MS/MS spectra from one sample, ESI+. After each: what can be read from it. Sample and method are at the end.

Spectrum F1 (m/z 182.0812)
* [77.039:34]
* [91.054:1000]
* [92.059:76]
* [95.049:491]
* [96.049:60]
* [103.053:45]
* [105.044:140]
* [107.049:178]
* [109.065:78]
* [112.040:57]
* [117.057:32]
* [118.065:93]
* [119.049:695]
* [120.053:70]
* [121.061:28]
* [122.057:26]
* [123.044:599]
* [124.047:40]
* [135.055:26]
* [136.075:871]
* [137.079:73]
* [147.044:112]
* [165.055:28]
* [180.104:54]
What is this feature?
Level 2: Tyrosine | C9H11NO3 | [M+H]+ | NC(Cc1ccc(O)cc1)C(=O)O. Class: Organic acids and derivatives / Carboxylic acids and derivatives. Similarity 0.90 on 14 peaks. RT 0.4 min.
Assigned peaks: 165.055 = C9H9O3+ loss of NH3; 147.044 = C9H7O2+ loss of H2O + NH3; 136.075 = C8H10NO+ tyrosine immonium; 123.044 = C7H7O2+ loss of C2H5NO; 119.049 = C8H7O+ loss of CH5NO2; 118.065 = C8H8N+ loss of CH2O2 + H2O; 109.065 = C7H9O+ (*Cc1ccc(O)cc1); 107.049 = C7H7O+ hydroxybenzyl; 103.053 = C8H7+ loss of CH5NO3; 95.049 = C6H7O+ (*c1ccc(O)cc1); 91.054 = C7H7+ benzyl/tropylium; 77.039 = C6H5+ phenyl

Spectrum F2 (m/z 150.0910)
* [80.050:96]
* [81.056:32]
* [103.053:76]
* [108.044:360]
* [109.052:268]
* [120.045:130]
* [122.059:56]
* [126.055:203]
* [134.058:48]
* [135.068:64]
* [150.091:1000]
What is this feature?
Ion formula C9H12NO+; adduct and structure open. Estimated probability 1.00. RT 0.5 min.
Assigned peaks: 150.091 = precursor; 135.068 = C8H9NO+•; 122.059 = C7H8NO+ loss of C2H4; 120.045 = C7H6NO+ loss of C2H6; 109.052 = C6H7NO+•; 108.044 = C6H6NO+ loss of C3H6; 103.053 = C8H7+ loss of CH5NO; 80.050 = C5H6N+ loss of C4H6O

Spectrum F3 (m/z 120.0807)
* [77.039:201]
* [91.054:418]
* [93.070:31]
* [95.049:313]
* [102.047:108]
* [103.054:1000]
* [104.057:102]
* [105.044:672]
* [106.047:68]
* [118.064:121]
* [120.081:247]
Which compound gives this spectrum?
Ion formula C8H10N+; adduct and structure open. Possibly formed in the source. Estimated probability 1.00. RT 0.5 min.
Assigned peaks: 120.081 = precursor; 103.054 = C8H7+ loss of NH3; 102.047 = C8H6+•; 91.054 = C7H7+ loss of CH3N; 77.039 = C6H5+ loss of C2H5N

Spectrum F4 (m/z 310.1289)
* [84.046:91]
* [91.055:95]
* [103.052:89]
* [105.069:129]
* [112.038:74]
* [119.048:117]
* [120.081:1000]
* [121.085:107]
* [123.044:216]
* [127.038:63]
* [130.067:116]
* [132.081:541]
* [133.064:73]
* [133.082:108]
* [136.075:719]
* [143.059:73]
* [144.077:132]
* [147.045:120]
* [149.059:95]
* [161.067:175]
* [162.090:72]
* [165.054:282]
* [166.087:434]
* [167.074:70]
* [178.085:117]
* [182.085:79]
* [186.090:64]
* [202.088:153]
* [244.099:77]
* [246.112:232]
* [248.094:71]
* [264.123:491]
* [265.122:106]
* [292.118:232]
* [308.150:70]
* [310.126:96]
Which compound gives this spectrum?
Ion formula C15H20NO6+; adduct and structure open. Likely class: Carboxylic acids and derivatives. Estimated probability 0.99. RT 0.5 min.
Assigned peaks: 310.126 = precursor; 292.118 = C15H18NO5+ loss of H2O; 264.123 = C14H18NO4+ loss of CH2O2; 246.112 = C14H16NO3+ loss of CH2O2 + H2O; 165.054 = C9H9O3+ loss of C6H11NO3; 162.090 = C10H12NO+ loss of C5H8O5; 149.059 = C9H9O2+ loss of C6H11NO4; 147.045 = C9H7O2+ loss of C6H13NO4; 136.075 = C8H10NO+ loss of C7H10O5; 133.064 = C9H9O+ loss of C6H11NO5; 132.081 = C9H10N+ loss of C6H10O6; 123.044 = C7H7O2+ loss of C8H13NO4; 120.081 = C8H10N+ loss of C7H10O6; 119.048 = C8H7O+ loss of C7H13NO5; 105.069 = C8H9+; 91.055 = C7H7+

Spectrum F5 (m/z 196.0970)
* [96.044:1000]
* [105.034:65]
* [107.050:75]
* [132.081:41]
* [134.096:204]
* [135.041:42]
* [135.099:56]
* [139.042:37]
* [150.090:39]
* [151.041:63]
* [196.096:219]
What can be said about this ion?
Ion formula C10H14NO3+; adduct and structure open. Estimated probability 0.99. RT 0.6 min.
Chance of each structure for C10H13NO3 [M+H]+: 1-[5-(hydroxymethyl)oxolan-2-yl]pyridin-4-one, O=c1ccn(C2CCC(CO)O2)cc1, p=0.09; 1-[5-(hydroxymethyl)oxolan-2-yl]pyridin-2-one, O=c1ccccn1C1CCC(CO)O1, p=0.04; not listed, p=0.87
Assigned peaks: 196.096 = precursor; 134.096 = C9H12N+ loss of CH2O3; 132.081 = C9H10N+ loss of CH2O2 + H2O; 105.034 = C7H5O+ loss of C3H9NO2; 96.044 = C5H6NO+ loss of C5H8O2

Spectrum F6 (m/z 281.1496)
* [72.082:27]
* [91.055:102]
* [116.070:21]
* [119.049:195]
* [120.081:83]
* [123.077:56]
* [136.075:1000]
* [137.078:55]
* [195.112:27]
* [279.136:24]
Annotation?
[M+H]+ of C14H20N2O4: Tyrosyl-Valine, CC(C)C(NC(=O)C(N)Cc1ccc(O)cc1)C(=O)O, or an isomer much like it. Likely class: Carboxylic acids and derivatives. Estimated probability 0.95. RT 0.7 min.
Chance of each structure for C14H20N2O4 [M+H]+: Tyrosyl-Valine, CC(C)C(NC(=O)C(N)Cc1ccc(O)cc1)C(=O)O, p=0.95; not listed, p=0.05
Assigned peaks: 136.075 = C8H10NO+ loss of C6H11NO3; 123.077 = C3H11N2O3+ loss of C11H10O; 120.081 = C8H10N+ loss of C6H11NO4; 119.049 = C8H7O+ loss of C6H14N2O3; 91.055 = C7H7+ loss of C7H14N2O4

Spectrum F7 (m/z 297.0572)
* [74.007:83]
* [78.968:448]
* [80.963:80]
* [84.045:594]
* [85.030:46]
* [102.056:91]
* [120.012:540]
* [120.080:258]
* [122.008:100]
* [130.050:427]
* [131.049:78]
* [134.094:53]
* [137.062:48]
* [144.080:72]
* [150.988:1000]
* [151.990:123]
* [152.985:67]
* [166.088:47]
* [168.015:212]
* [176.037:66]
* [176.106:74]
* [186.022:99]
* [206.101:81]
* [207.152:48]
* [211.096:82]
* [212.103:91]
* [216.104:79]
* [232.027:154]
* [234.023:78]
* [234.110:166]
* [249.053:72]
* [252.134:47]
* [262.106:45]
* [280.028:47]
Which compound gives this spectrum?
C9H17N2O5S2+; most likely C9H16N2O5S2 as [M+H]+. No structure assigned. Likely class: Carboxylic acids and derivatives. Estimated probability 0.96. RT 0.7 min.
Chance of each structure for C9H16N2O5S2 [M+H]+: CSSCC(NC(=O)CCC(N)C(=O)O)C(=O)O (in silico), p=0.22; not listed, p=0.78
Assigned peaks: 249.053 = C8H13N2O5S+ loss of CH4S; 232.027 = C8H10NO5S+ loss of CH7NS; 206.101 = C8H16NO5+ loss of CHNS2; 186.022 = C7H8NO3S+ loss of C2H9NO2S; 176.037 = C6H10NO3S+ loss of C3H7NO2S; 168.015 = C4H10NO2S2+ loss of C5H7NO3; 152.985 = C3H5O5S+ loss of C6H12N2S; 150.988 = C4H7O2S2+ loss of C5H10N2O3; 131.049 = C9H7O+ loss of H10N2O4S2; 130.050 = C5H8NO3+ loss of C4H9NO2S2; 120.080 = C8H10N+ loss of CH7NO5S2; 120.012 = C3H6NO2S+ loss of C6H11NO3S; 84.045 = C4H6NO+; 78.968 = CH3S2+; 74.007 = C2H4NS+

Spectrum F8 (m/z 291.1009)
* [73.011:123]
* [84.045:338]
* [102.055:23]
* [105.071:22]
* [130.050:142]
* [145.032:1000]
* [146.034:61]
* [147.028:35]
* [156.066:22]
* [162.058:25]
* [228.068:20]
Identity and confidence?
Putatively Glutamyl-S-allylcysteine (C11H18N2O5S, [M+H]+): C=CCSCC(NC(=O)CCC(N)C(=O)O)C(=O)O. Belongs to Organic acids and derivatives / Carboxylic acids and derivatives. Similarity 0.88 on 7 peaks. RT 0.7 min.
Assigned peaks: 228.068 = C10H14NO3S+ loss of CH5NO2; 162.058 = C6H12NO2S+ (*NC(CSCC=C)C(=O)O); 156.066 = C7H10NO3+ loss of C4H9NO2S; 145.032 = C6H9O2S+ (*C(CSCC=C)C(=O)O); 130.050 = C5H8NO3+ (*C(=O)CCC(N)C(=O)O); 84.045 = C4H6NO+; 73.011 = C3H5S+

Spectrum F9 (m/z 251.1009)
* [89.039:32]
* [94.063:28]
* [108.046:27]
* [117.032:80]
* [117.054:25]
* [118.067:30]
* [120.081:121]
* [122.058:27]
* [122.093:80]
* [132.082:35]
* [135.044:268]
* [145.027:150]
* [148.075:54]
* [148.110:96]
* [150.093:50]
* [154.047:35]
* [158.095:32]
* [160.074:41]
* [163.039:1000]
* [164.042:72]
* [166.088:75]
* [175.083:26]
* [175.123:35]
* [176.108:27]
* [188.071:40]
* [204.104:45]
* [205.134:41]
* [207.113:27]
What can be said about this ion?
No annotation. RT 0.8 min.

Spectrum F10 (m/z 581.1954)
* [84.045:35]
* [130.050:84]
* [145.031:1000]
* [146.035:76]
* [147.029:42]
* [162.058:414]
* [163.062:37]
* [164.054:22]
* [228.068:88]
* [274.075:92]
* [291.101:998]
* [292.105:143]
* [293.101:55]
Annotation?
Ion formula C22H37N4O10S2+; adduct and structure open. Likely class: Carboxylic acids and derivatives. Estimated probability 0.95. RT 0.8 min.
Assigned peaks: 293.101 = C15H17O6+; 274.075 = C11H16NO5S+; 162.058 = C6H12NO2S+; 145.031 = C6H9O2S+; 130.050 = C5H8NO3+

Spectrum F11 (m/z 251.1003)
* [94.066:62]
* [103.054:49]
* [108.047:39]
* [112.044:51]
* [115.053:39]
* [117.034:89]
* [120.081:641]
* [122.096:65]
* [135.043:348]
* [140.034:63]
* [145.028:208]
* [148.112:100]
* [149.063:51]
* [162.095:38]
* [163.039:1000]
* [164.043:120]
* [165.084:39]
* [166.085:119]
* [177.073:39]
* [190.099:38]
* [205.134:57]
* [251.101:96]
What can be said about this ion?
Ion formula C10H16N2NaO4+; adduct and structure open. Another ion of the same compound would help confirm this. Estimated probability 0.90. RT 0.8 min.
Assigned peaks: 251.101 = precursor; 163.039 = C9H7O3+ loss of CH9N2NaO; 145.028 = C9H5O2+ loss of CH11N2NaO2; 140.034 = C6H6NO3+ loss of C4H10NNaO; 135.043 = C8H7O2+ loss of C2H9N2NaO2; 122.096 = C8H12N+ loss of C2H4NNaO4; 120.081 = C8H10N+ loss of C2H6NNaO4; 117.034 = C8H5O+ loss of C2H11N2NaO3; 103.054 = C8H7+ loss of C2H9N2NaO4

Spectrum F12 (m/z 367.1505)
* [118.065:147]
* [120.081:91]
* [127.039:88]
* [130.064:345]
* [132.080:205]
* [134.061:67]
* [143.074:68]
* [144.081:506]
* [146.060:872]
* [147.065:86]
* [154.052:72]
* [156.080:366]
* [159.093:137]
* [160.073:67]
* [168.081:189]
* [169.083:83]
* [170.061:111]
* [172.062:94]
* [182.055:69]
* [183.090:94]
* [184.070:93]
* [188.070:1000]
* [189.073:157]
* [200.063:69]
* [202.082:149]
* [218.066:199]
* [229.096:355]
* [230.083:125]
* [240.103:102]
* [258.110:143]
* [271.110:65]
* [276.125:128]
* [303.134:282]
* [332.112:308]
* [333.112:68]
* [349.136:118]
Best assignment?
Level 3: C17H22N2O7 | [M+H]+ | 1-beta-D-Glucopyranosyl-L-tryptophan or isomer | c12ccccc1n(C1OC(CO)C(O)C(O)C1O)cc2CC(N)C(=O)O. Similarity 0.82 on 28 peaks. RT 0.9 min.
Assigned peaks: 332.112 = C17H18NO6+ loss of H2O + NH3; 303.134 = C16H19N2O4+ loss of CH2O2 + H2O; 230.083 = C16H10N2+•; 218.066 = C8H12NO6+ loss of C9H11NO; 188.070 = C11H10NO2+ loss of C6H13NO5; 170.061 = C11H8NO+ loss of C6H15NO6; 168.081 = C12H10N+ loss of C5H13NO7; 156.080 = C11H10N+; 146.060 = C9H8NO+; 144.081 = C10H10N+; 132.080 = C9H10N+; 130.064 = C9H8N+; 118.065 = C8H8N+

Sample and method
Source given for the study: food metagenome
Instrument: maXis
Sample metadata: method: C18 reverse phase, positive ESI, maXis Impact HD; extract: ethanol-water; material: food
Dataset: GFOP - Food - Plate1-26;28
MassIVE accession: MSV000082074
